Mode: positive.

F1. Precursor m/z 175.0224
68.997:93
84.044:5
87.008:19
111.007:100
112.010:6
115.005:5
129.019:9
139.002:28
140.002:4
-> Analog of Citric acid (O=C(O)CC(O)(CC(=O)O)C(=O)O); mass difference -18.0106, -H2O. 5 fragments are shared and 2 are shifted. That gives C6H7O6+. The scaffold is a hypothesis. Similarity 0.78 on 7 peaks. Retention time: 0.3 min.

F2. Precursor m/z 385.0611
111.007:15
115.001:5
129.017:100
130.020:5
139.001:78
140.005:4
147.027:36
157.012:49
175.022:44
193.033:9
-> The ion is C12H17O14+. (p = 1.00). Retention time: 0.4 min.

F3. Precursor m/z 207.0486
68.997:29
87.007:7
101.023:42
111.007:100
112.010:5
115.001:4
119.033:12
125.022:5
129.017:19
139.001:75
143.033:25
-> Peaks explained: 143.033 C6H7O4+, 129.017 C5H5O4+, 119.033 C4H7O4+, 111.007 C5H3O3+, 101.023 C4H5O3+, 68.997 C3HO2+. C7H11O7+; most likely C7H10O7 as [M+H]+. No structure assigned. (p = 1.00). Retention time: 0.5 min.
Chance of each structure for C7H10O7 [M+H]+: 2-hydroxy-2-(2-methoxy-2-oxoethyl)butanedioic acid, COC(=O)CC(O)(CC(=O)O)C(=O)O, p=0.37 | 3-Hydroxy-3-(methoxycarbonyl)pentanedioic acid, COC(=O)C(O)(CC(=O)O)CC(=O)O, p=0.06 | something else, p=0.57

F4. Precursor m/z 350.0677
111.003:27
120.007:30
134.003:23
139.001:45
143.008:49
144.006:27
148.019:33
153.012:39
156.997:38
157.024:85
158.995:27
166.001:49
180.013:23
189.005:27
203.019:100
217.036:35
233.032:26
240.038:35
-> Not annotated. Retention time: 0.9 min.

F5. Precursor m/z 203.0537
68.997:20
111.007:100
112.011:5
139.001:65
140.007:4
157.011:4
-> C8H11O6+; most likely C8H10O6 as [M+H]+. No structure assigned. (p = 0.90). Retention time: 0.9 min.
Chance of each structure for C8H10O6 [M+H]+: Ethyl aconitate, CCOC(=O)C=C(CC(=O)O)C(=O)O, p=0.30 | 3-ethoxycarbonylpent-2-enedioic acid, CCOC(=O)C(=CC(=O)O)CC(=O)O, p=0.22 | 2-(3-ethoxy-3-oxopropylidene)propanedioic acid, CCOC(=O)CC=C(C(=O)O)C(=O)O, p=0.05 | something else, p=0.43

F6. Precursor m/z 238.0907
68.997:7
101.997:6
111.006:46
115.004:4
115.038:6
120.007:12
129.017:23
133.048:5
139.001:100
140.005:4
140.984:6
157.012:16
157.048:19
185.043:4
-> Assigned ions: 157.048 C7H9O4+, 157.012 C6H5O5+, 129.017 C5H5O4+, 115.038 C5H7O3+, 68.997 C3HO2+. C8H16NO7+; most likely C8H12O7 as [M+NH4]+. No structure assigned. (p = 0.98). Retention time: 0.9 min.
Chance of each structure for C8H12O7 [M+NH4]+: 2-(2-ethoxy-2-oxoethyl)-2-hydroxybutanedioic acid, CCOC(=O)CC(O)(CC(=O)O)C(=O)O, p=0.24 | 3-ethoxycarbonyl-3-hydroxypentanedioic acid, CCOC(=O)C(O)(CC(=O)O)CC(=O)O, p=0.06 | something else, p=0.70

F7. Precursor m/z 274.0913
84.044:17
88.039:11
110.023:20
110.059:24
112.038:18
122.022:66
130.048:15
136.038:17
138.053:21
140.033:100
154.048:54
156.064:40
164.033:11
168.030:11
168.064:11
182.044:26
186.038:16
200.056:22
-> Tentative composition C11H16NO7+. (p = 0.79). Retention time: 1.4 min.

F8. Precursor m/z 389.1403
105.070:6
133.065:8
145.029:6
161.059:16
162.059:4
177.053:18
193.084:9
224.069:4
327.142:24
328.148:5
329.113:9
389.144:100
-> Unassigned. Retention time: 2.8 min.

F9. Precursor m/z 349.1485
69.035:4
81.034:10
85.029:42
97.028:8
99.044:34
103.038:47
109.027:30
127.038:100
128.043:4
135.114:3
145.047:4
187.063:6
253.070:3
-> Fragments: 127.038 C6H7O3+, 103.038 C4H7O3+, 85.029 C4H5O2+. The ion is C15H25O9+. (p = 1.00). Retention time: 2.8 min.
Chance of each structure for C15H26O10 [M+H-H2O]+: CC(C)OC1OC(COC(=O)CC(C)(O)CC(=O)O)C(O)C(O)C1O, p=0.30 | CC(C)OC1OC(CO)C(OC(=O)CC(C)(O)CC(=O)O)C(O)C1O, p=0.07 | something else, p=0.63

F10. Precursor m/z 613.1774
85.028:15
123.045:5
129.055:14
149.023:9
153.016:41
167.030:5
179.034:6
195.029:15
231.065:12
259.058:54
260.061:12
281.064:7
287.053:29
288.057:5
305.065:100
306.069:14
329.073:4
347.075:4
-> C27H33O16+; most likely C27H32O16 as [M+H]+. No structure assigned. (p = 0.99). Retention time: 2.8 min.
Chance of each structure for C27H32O16 [M+H]+: CC1OC(OCC2OC(Oc3cc(O)c4c(c3)OC(c3ccc(O)c(O)c3)C(O)C4=O)C(O)C(O)C2O)C(O)C(O)C1O, p=0.11 | something else, p=0.89

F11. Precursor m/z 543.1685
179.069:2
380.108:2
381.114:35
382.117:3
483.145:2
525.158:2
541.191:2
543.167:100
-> The ion is C22H32NaO14+. (p = 0.96). Retention time: 3.0 min.

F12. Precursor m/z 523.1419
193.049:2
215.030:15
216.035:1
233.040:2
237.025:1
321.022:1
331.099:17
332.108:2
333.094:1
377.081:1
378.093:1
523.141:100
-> Putatively 6-methoxy-7-[3,4,5-trihydroxy-6-[(3,4,5-trihydroxy-6-methyloxan-2-yl)oxymethyl]oxan-2-yl]oxychromen-2-one (C22H28O13, [M+Na]+): COc1cc2ccc(=O)oc2cc1OC1OC(COC2OC(C)C(O)C(O)C2O)C(O)C(O)C1O No standard was run, so an isomer is possible. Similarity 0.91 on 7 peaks. Retention time: 3.1 min.

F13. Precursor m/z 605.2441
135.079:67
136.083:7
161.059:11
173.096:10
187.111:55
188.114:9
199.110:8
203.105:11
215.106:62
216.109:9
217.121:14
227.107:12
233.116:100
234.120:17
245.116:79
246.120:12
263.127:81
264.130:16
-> The ion is C27H41O15+. (p = 1.00). Retention time: 3.3 min.

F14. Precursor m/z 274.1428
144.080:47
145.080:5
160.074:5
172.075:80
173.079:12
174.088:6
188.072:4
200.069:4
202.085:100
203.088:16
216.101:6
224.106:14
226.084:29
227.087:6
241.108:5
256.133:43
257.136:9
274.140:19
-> Peaks explained: 256.133 C16H18NO2+, 202.085 C12H12NO2+, 172.075 C11H10NO+, 144.080 C10H10N+. C16H20NO3+; most likely C16H19NO3 as [M+H]+. No structure assigned. (p = 0.93). Retention time: 3.3 min.
Chance of each structure: COc1c(CC2OC2(C)C)c(=O)n(C)c2ccccc12 as [M+H]+, p=0.14 | Edulinine, COc1c(CC(O)C(C)(C)O)c(=O)n(C)c2ccccc12 as [M+H-H2O]+, p=0.11 | Orijanone, COc1c(CC(=O)C(C)C)c(=O)n(C)c2ccccc12 as [M+H]+, p=0.11 | COc1c2c(nc3c(C)cccc13)OC(C(C)(C)O)C2 as [M+H]+ (in silico), p=0.06 | something else, p=0.58

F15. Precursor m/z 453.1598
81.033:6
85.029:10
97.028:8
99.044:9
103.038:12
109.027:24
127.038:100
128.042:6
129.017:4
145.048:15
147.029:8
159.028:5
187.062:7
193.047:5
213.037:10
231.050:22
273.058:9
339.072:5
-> C18H29O13+; most likely C18H28O13 as [M+H]+. No structure assigned. (p = 0.95). Retention time: 3.3 min.

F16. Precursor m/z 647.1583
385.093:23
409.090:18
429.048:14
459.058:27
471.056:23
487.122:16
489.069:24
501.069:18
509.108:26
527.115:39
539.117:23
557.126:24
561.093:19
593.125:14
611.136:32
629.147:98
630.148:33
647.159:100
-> Ion C36H20FN8O4+; neutral C36H19FN8O4, RDBE 31; structure open. Retention time: 3.5 min.

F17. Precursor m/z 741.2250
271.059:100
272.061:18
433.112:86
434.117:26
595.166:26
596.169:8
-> Main product ions: 433.112 C21H21O10+, 271.059 C15H11O5+. The ion is C33H41O19+. (p = 1.00). Retention time: 3.5 min.
Chance of each structure: Pelargonidin 3-robinobioside-5-glucoside, CC1OC(OCC2OC(Oc3cc4c(OC5OC(CO)C(O)C(O)C5O)cc(O)cc4[o+]c3-c3ccc(O)cc3)C(O)C(O)C2O)C(O)C(O)C1O as [M]+, p=0.15 | CC1OC(OC2C(Oc3cc(O)c4c(=O)cc(-c5ccc(OC6OC(CO)C(O)C(O)C6O)cc5)oc4c3)OC(CO)C(O)C2O)C(O)C(O)C1O as [M+H]+, p=0.06 | CC1OC(OCC2OC(Oc3cc4c(O)cc(OC5OC(CO)C(O)C(O)C5O)cc4[o+]c3-c3ccc(O)cc3)C(O)C(O)C2O)C(O)C(O)C1O as [M]+, p=0.03 | something else, p=0.76

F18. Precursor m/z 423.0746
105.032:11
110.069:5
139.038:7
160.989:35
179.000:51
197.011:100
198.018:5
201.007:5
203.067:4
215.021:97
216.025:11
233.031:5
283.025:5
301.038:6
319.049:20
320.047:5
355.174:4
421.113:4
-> Not annotated. Retention time: 3.6 min.

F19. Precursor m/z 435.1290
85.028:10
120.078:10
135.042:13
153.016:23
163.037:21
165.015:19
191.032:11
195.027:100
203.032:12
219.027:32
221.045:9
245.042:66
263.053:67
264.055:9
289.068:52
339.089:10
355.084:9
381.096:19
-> Fragment formulas: 289.068 C15H13O6+, 263.053 C13H11O6+, 245.042 C13H9O5+, 195.027 C9H7O5+. C21H23O10+; most likely C21H22O10 as [M+H]+. No structure assigned. (p = 0.97). Retention time: 3.7 min.

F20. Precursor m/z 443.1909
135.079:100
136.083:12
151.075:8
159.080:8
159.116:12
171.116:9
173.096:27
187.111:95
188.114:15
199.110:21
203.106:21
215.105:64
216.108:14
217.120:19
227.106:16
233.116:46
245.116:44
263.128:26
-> C21H31O10+; most likely C21H30O10 as [M+H]+. No structure assigned. (p = 0.99). Retention time: 3.7 min.
Chance of each structure for C21H30O10 [M+H]+: CC(C=CC1(O)C(C)=CC(=O)CC1(C)COC1OC(CO)C(O)C(O)C1O)=CC(=O)O, p=0.08 | CC(C=CC1(O)C(COC2OC(CO)C(O)C(O)C2O)=CC(=O)CC1(C)C)=CC(=O)O, p=0.05 | something else, p=0.87

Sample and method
Source given for the study: food metagenome
Instrument: maXis
Method: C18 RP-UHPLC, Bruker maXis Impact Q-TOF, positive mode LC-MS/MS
Extract: ethanol
Material: food and beverage
Dataset: Global Foodomics dataset 3500
Repository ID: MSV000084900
